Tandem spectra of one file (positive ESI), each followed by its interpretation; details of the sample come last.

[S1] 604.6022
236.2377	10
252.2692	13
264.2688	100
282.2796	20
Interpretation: [M+H-H2O]+ of Cer 18:1;O2/22:0, C40H79NO3 (rule-based lipid annotation). Observed at 24.4 min.
Peak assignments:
- 282.2796 = C18H36NO+
- 264.2688 = C18H34N+
- 252.2692 = C17H34N+
- 236.2377 = C16H30N+

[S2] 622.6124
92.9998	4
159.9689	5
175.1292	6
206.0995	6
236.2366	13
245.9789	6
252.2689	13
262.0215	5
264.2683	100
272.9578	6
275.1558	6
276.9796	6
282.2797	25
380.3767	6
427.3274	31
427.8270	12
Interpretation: Level 3: Cer 18:1;O2/22:0 | C40H79NO3 | [M+H]+. Double-bond positions are not determined. Observed at 24.4 min.
Peak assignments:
- 282.2797 = C18H36NO+
- 264.2683 = C18H34N+
- 252.2689 = C17H34N+
- 236.2366 = C16H30N+

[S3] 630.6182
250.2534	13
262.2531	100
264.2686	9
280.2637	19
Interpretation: Ion formula C42H80NO2+; adduct and structure open. Class: Fatty Acyls. (p = 1.00). Observed at 24.5 min.
Peak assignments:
- 280.2637 = C18H34NO+
- 264.2686 = C18H34N+
- 262.2531 = C18H32N+
- 250.2534 = C17H32N+

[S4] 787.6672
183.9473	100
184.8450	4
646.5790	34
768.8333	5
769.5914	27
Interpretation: Unassigned. Observed at 24.6 min.

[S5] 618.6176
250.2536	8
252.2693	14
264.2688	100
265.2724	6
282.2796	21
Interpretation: [M+H-H2O]+ of Cer 18:1;O2/23:0, C41H81NO3 (rule-based lipid annotation). Double-bond positions are not determined. Observed at 24.7 min.
Peak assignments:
- 282.2796 = C18H36NO+
- 264.2688 = C18H34N+
- 252.2693 = C17H34N+
- 250.2536 = C17H32N+

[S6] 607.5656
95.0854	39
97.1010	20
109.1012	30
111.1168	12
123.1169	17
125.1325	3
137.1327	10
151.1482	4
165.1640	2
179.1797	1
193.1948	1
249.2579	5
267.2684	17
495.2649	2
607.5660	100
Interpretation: Ion formula C39H75O4+; adduct and structure open. (p = 1.00). Observed at 24.9 min.
Peak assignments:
- 607.5660 = C39H75O4+ (precursor)
- 267.2684 = C18H35O+
- 249.2579 = C18H33+
- 165.1640 = C12H21+
- 151.1482 = C11H19+
- 137.1327 = C10H17+
- 125.1325 = C9H17+
- 123.1169 = C9H15+
- 111.1168 = C8H15+
- 109.1012 = C8H13+
- 97.1010 = C7H13+
- 95.0854 = C7H11+

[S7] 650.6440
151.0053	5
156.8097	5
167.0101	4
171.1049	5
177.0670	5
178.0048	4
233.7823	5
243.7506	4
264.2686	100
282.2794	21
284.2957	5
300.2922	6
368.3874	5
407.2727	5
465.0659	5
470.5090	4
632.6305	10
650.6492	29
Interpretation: Cer 18:1;O2/24:0, C42H83NO3, [M+H]+; ceramide by its class-specific fragments. Observed at 25.1 min.
Peak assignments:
- 650.6492 = C42H84NO3+ (precursor)
- 284.2957 = C18H38NO+
- 282.2794 = C18H36NO+
- 264.2686 = C18H34N+

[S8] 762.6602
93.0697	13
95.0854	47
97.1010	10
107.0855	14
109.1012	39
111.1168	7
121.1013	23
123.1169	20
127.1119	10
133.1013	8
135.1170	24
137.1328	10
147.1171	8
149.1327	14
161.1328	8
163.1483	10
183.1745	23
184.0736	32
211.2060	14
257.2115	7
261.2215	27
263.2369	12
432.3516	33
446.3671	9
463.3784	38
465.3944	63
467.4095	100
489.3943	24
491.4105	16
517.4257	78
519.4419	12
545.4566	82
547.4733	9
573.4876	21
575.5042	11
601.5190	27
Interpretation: Level 3: TG 44:3 | C47H84O6 | [M+NH4]+. Only the total of carbons and double bonds is known. Observed at 25.4 min.
Peak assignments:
- 601.5190 = C39H69O4+
- 575.5042 = C37H67O4+
- 573.4876 = C37H65O4+
- 547.4733 = C35H63O4+
- 545.4566 = C35H61O4+
- 519.4419 = C33H59O4+
- 517.4257 = C33H57O4+
- 491.4105 = C31H55O4+
- 489.3943 = C31H53O4+
- 467.4095 = C29H55O4+
- 465.3944 = C29H53O4+
- 463.3784 = C29H51O4+
- 263.2369 = C18H31O+
- 261.2215 = C18H29O+
- 257.2115 = C15H29O3+
- 211.2060 = C14H27O+
- 183.1745 = C12H23O+
- 163.1483 = C12H19+
- 161.1328 = C12H17+
- 149.1327 = C11H17+
- 147.1171 = C11H15+
- 137.1328 = C10H17+
- 135.1170 = C10H15+
- 133.1013 = C10H13+
- 127.1119 = C8H15O+
- 123.1169 = C9H15+
- 121.1013 = C9H13+
- 111.1168 = C8H15+
- 109.1012 = C8H13+
- 107.0855 = C8H11+
- 97.1010 = C7H13+
- 95.0854 = C7H11+
- 93.0697 = C7H9+

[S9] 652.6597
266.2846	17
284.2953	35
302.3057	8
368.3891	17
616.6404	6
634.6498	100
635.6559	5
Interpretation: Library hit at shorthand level: Cer 42:0;O2 | C42H85NO3 | [M+H]+. Only the total of carbons and double bonds is known. Observed at 25.4 min.
Peak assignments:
- 634.6498 = C42H84NO2+ (H2O lost)
- 616.6404 = C42H82NO+ (2 H2O lost)
- 368.3891 = C24H50NO+
- 302.3057 = C18H40NO2+
- 284.2953 = C18H38NO+
- 266.2846 = C18H36N+

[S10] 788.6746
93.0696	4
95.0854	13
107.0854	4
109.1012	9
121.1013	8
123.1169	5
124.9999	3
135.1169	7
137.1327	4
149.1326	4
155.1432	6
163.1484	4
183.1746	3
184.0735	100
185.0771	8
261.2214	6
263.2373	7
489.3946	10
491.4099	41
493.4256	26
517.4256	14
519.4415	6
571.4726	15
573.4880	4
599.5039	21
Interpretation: Lipid: TG 46:4 (C49H86O6, [M+NH4]+). Observed at 25.4 min.
Peak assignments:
- 599.5039 = C39H67O4+
- 573.4880 = C37H65O4+
- 571.4726 = C37H63O4+
- 519.4415 = C33H59O4+
- 517.4256 = C33H57O4+
- 493.4256 = C31H57O4+
- 491.4099 = C31H55O4+
- 489.3946 = C31H53O4+
- 263.2373 = C18H31O+
- 261.2214 = C18H29O+
- 155.1432 = C10H19O+
- 135.1169 = C10H15+
- 123.1169 = C9H15+
- 121.1013 = C9H13+
- 109.1012 = C8H13+
- 95.0854 = C7H11+

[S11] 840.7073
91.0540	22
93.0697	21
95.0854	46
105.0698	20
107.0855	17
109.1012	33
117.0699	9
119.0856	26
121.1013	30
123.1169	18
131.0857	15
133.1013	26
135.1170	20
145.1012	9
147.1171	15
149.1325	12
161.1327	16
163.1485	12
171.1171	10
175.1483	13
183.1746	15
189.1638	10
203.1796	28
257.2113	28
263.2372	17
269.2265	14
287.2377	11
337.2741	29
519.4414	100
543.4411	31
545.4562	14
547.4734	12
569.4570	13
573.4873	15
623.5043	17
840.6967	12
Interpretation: triacylglycerol; TG 50:6; C53H90O6; [M+NH4]+. Observed at 25.8 min.
Peak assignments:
- 623.5043 = C41H67O4+
- 573.4873 = C37H65O4+
- 569.4570 = C37H61O4+
- 547.4734 = C35H63O4+
- 545.4562 = C35H61O4+
- 543.4411 = C35H59O4+
- 519.4414 = C33H59O4+
- 337.2741 = C21H37O3+
- 287.2377 = C20H31O+
- 269.2265 = C20H29+
- 263.2372 = C18H31O+
- 257.2113 = C15H29O3+
- 203.1796 = C15H23+
- 189.1638 = C14H21+
- 183.1746 = C12H23O+
- 175.1483 = C13H19+
- 171.1171 = C13H15+
- 163.1485 = C12H19+
- 161.1327 = C12H17+
- 149.1325 = C11H17+
- 147.1171 = C11H15+
- 145.1012 = C11H13+
- 135.1170 = C10H15+
- 133.1013 = C10H13+
- 131.0857 = C10H11+
- 123.1169 = C9H15+
- 121.1013 = C9H13+
- 119.0856 = C9H11+
- 117.0699 = C9H9+
- 109.1012 = C8H13+
- 107.0855 = C8H11+
- 105.0698 = C8H9+
- 95.0854 = C7H11+
- 93.0697 = C7H9+
- 91.0540 = C7H7+

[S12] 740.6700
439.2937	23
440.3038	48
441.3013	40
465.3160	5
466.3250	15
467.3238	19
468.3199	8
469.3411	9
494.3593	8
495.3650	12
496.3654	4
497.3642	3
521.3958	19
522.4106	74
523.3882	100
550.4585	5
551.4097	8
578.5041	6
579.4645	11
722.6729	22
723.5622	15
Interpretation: No annotation. Observed at 25.8 min.

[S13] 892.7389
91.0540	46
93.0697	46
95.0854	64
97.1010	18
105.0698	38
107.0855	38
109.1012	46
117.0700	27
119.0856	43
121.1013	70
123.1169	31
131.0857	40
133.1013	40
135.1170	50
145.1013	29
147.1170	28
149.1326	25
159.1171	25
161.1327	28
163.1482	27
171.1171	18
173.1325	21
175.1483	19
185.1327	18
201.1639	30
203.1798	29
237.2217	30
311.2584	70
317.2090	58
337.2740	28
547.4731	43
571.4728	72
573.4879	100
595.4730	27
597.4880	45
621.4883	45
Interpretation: [M+NH4]+ of TG 54:8, C57H94O6 (rule-based lipid annotation). Observed at 26.1 min.
Peak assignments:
- 621.4883 = C41H65O4+
- 597.4880 = C39H65O4+
- 595.4730 = C39H63O4+
- 573.4879 = C37H65O4+
- 571.4728 = C37H63O4+
- 547.4731 = C35H63O4+
- 337.2740 = C21H37O3+
- 311.2584 = C19H35O3+
- 237.2217 = C16H29O+
- 203.1798 = C15H23+
- 201.1639 = C15H21+
- 185.1327 = C14H17+
- 175.1483 = C13H19+
- 173.1325 = C13H17+
- 171.1171 = C13H15+
- 163.1482 = C12H19+
- 161.1327 = C12H17+
- 159.1171 = C12H15+
- 149.1326 = C11H17+
- 147.1170 = C11H15+
- 145.1013 = C11H13+
- 135.1170 = C10H15+
- 133.1013 = C10H13+
- 131.0857 = C10H11+
- 123.1169 = C9H15+
- 121.1013 = C9H13+
- 119.0856 = C9H11+
- 117.0700 = C9H9+
- 109.1012 = C8H13+
- 107.0855 = C8H11+
- 105.0698 = C8H9+
- 97.1010 = C7H13+
- 95.0854 = C7H11+
- 93.0697 = C7H9+
- 91.0540 = C7H7+

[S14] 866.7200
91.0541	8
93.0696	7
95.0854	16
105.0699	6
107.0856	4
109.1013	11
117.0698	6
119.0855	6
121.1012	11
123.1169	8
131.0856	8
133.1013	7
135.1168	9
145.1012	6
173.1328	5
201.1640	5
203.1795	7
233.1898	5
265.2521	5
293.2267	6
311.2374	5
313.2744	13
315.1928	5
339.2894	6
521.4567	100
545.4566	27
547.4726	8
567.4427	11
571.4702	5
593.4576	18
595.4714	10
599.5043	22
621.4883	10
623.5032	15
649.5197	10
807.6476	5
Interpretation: Level 3: TG 52:7 | C55H92O6 | [M+NH4]+. Observed at 26.2 min.
Peak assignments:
- 807.6476 = C52H87O6+ (C3H9N lost)
- 649.5197 = C43H69O4+
- 623.5032 = C41H67O4+
- 621.4883 = C41H65O4+
- 599.5043 = C39H67O4+
- 595.4714 = C39H63O4+
- 593.4576 = C39H61O4+
- 571.4702 = C37H63O4+
- 567.4427 = C37H59O4+
- 547.4726 = C35H63O4+
- 545.4566 = C35H61O4+
- 521.4567 = C33H61O4+
- 339.2894 = C21H39O3+
- 313.2744 = C19H37O3+
- 311.2374 = C22H31O+
- 293.2267 = C22H29+
- 265.2521 = C18H33O+
- 233.1898 = C16H25O+
- 203.1795 = C15H23+
- 201.1640 = C15H21+
- 173.1328 = C13H17+
- 145.1012 = C11H13+
- 135.1168 = C10H15+
- 133.1013 = C10H13+
- 131.0856 = C10H11+
- 123.1169 = C9H15+
- 121.1012 = C9H13+
- 119.0855 = C9H11+
- 117.0698 = C9H9+
- 109.1013 = C8H13+
- 107.0856 = C8H11+
- 105.0699 = C8H9+
- 95.0854 = C7H11+
- 93.0696 = C7H9+
- 91.0541 = C7H7+

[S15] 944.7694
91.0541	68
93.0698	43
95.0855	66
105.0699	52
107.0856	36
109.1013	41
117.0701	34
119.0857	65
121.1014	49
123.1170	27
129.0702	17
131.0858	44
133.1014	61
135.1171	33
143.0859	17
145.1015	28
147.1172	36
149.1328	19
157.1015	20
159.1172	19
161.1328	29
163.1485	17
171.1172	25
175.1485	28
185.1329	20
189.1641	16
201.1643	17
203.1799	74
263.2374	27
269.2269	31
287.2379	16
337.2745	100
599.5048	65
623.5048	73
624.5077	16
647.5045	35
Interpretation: Lipid: TG 58:10 (C61H98O6, [M+NH4]+). Observed at 26.3 min.
Peak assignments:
- 647.5045 = C43H67O4+
- 623.5048 = C41H67O4+
- 599.5048 = C39H67O4+
- 337.2745 = C21H37O3+
- 287.2379 = C20H31O+
- 269.2269 = C20H29+
- 263.2374 = C18H31O+
- 203.1799 = C15H23+
- 201.1643 = C15H21+
- 189.1641 = C14H21+
- 185.1329 = C14H17+
- 175.1485 = C13H19+
- 171.1172 = C13H15+
- 163.1485 = C12H19+
- 161.1328 = C12H17+
- 159.1172 = C12H15+
- 157.1015 = C12H13+
- 149.1328 = C11H17+
- 147.1172 = C11H15+
- 145.1015 = C11H13+
- 143.0859 = C11H11+
- 135.1171 = C10H15+
- 133.1014 = C10H13+
- 131.0858 = C10H11+
- 129.0702 = C10H9+
- 123.1170 = C9H15+
- 121.1014 = C9H13+
- 119.0857 = C9H11+
- 117.0701 = C9H9+
- 109.1013 = C8H13+
- 107.0856 = C8H11+
- 105.0699 = C8H9+
- 95.0855 = C7H11+
- 93.0698 = C7H9+
- 91.0541 = C7H7+

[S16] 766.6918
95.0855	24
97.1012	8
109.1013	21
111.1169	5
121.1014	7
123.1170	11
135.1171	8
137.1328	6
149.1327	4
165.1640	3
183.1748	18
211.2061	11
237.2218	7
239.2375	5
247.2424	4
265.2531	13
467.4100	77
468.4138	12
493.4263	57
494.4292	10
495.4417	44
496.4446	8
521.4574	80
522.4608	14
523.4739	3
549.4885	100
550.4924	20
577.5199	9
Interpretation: triacylglycerol; TG 44:1; C47H88O6; [M+NH4]+. Observed at 26.4 min.
Peak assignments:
- 577.5199 = C37H69O4+
- 549.4885 = C35H65O4+
- 521.4574 = C33H61O4+
- 495.4417 = C31H59O4+
- 493.4263 = C31H57O4+
- 467.4100 = C29H55O4+
- 265.2531 = C18H33O+
- 239.2375 = C16H31O+
- 237.2218 = C16H29O+
- 211.2061 = C14H27O+
- 183.1748 = C12H23O+
- 137.1328 = C10H17+
- 135.1171 = C10H15+
- 123.1170 = C9H15+
- 121.1014 = C9H13+
- 111.1169 = C8H15+
- 109.1013 = C8H13+
- 97.1012 = C7H13+
- 95.0855 = C7H11+

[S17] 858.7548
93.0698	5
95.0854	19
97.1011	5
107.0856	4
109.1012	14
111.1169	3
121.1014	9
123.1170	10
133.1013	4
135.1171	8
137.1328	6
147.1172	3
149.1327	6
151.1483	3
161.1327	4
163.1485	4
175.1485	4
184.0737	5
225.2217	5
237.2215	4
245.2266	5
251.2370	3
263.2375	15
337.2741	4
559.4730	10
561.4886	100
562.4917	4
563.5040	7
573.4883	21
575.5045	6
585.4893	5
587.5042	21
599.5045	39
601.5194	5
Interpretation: Level 3: TG 51:4 | C54H96O6 | [M+NH4]+. Observed at 26.8 min.
Peak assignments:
- 601.5194 = C39H69O4+
- 599.5045 = C39H67O4+
- 587.5042 = C38H67O4+
- 585.4893 = C38H65O4+
- 575.5045 = C37H67O4+
- 573.4883 = C37H65O4+
- 563.5040 = C36H67O4+
- 561.4886 = C36H65O4+
- 559.4730 = C36H63O4+
- 337.2741 = C21H37O3+
- 263.2375 = C18H31O+
- 245.2266 = C18H29+
- 225.2217 = C15H29O+
- 163.1485 = C12H19+
- 161.1327 = C12H17+
- 149.1327 = C11H17+
- 137.1328 = C10H17+
- 135.1171 = C10H15+
- 123.1170 = C9H15+
- 121.1014 = C9H13+
- 109.1012 = C8H13+
- 107.0856 = C8H11+
- 97.1011 = C7H13+
- 95.0854 = C7H11+
- 93.0698 = C7H9+

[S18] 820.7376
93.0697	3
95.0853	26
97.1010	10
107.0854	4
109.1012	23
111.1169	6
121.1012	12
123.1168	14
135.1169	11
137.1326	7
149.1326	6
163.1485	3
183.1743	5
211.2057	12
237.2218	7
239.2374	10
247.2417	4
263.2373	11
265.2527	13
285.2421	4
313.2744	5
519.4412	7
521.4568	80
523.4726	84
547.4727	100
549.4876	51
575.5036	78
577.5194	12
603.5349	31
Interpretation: [M+NH4]+ of TG 48:2, C51H94O6 (rule-based lipid annotation). Observed at 27.1 min.
Peak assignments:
- 603.5349 = C39H71O4+
- 577.5194 = C37H69O4+
- 575.5036 = C37H67O4+
- 549.4876 = C35H65O4+
- 547.4727 = C35H63O4+
- 523.4726 = C33H63O4+
- 521.4568 = C33H61O4+
- 519.4412 = C33H59O4+
- 313.2744 = C19H37O3+
- 265.2527 = C18H33O+
- 263.2373 = C18H31O+
- 239.2374 = C16H31O+
- 237.2218 = C16H29O+
- 211.2057 = C14H27O+
- 183.1743 = C12H23O+
- 149.1326 = C11H17+
- 137.1326 = C10H17+
- 135.1169 = C10H15+
- 123.1168 = C9H15+
- 121.1012 = C9H13+
- 111.1169 = C8H15+
- 109.1012 = C8H13+
- 97.1010 = C7H13+
- 95.0853 = C7H11+

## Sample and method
Species: Homo sapiens
Mass spectrometer: LTQ Velos ETD
Method: LC-MS/MS lipidomics positive mode
Clinical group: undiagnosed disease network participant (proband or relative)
Material: blood plasma
Study: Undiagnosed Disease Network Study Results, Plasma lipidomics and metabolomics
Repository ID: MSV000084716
